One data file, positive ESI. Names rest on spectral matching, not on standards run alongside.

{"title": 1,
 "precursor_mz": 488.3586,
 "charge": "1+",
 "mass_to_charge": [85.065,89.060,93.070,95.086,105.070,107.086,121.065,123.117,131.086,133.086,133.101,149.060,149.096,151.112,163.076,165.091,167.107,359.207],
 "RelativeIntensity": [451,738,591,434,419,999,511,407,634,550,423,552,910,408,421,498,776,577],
 "annotation": ["C5H9O+","","C7H9+","C7H11+","C8H9+","C8H11+","C8H9O+","C9H15+","C10H11+","","C10H13+","C9H9O2+","C10H13O+","C10H15O+","C10H11O2+","C10H13O2+","C10H15O2+","C18H31O7+ loss of C8H19N"]}
Interpretation: Tentative composition C26H50NO7+. Confidence 0.82. Retention time: 10.5 min.

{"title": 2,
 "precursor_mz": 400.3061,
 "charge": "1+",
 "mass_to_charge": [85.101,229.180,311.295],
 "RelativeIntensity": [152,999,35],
 "annotation": ["C6H13+","C13H25O3+ loss of C9H17NO2",""]}
Interpretation: Tentative composition C22H42NO5+. Confidence 0.55. Retention time: 10.5 min.

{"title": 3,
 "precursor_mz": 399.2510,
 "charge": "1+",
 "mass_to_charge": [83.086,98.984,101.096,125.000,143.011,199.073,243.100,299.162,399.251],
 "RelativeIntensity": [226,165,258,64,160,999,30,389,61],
 "annotation": ["C6H11+","H4O4P+","C6H13O+ (*CCOCCCC)","C2H6O4P+","C2H8O5P+","C6H16O5P+","C8H20O6P+ loss of C10H20O","C12H28O6P+ (*OP(=O)(OCCOCCCC)OCCOCCCC)","C18H40O7P+ precursor"]}
Interpretation: [M+H]+, C18H39O7P, CCCCOCCOP(=O)(OCCOCCCC)OCCOCCCC, Tri(butoxyethyl)phosphate [level 2]. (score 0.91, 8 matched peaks). Retention time: 10.5 min.

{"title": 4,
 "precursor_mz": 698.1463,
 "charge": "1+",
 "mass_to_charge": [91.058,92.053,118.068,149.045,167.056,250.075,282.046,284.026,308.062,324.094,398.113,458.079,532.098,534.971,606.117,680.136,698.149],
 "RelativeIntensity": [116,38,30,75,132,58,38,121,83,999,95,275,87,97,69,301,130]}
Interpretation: No confident match or formula. Retention time: 10.5 min.

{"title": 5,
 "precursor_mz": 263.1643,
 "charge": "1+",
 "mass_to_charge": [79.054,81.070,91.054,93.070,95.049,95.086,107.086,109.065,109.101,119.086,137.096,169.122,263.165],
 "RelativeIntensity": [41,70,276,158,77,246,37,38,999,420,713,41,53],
 "annotation": ["C6H7+ loss of C10H16O3","C6H9+ loss of C10H14O3","C7H7+ loss of C9H16O3","C7H9+ loss of C9H14O3","C6H7O+ loss of C10H16O2","C7H11+ loss of C9H12O3","","","C8H13+ loss of C8H10O3","C9H11+ loss of C7H12O3","C9H13O+ loss of C7H10O2","C10H17O2+ loss of C6H6O","C16H23O3+ precursor"]}
Interpretation: Ion formula C16H23O3+; adduct and structure open. Confidence 1.00. Retention time: 10.5 min.

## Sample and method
Source given for the study: environmental samples
Instrument: Q Exactive
Study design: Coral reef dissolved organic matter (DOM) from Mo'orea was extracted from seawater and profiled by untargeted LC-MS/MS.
Method: Q Exactive LC-MS/MS, PPL extract
Setting: coral reef, Mo'orea
Material: seawater DOM (PPL extract)
Project: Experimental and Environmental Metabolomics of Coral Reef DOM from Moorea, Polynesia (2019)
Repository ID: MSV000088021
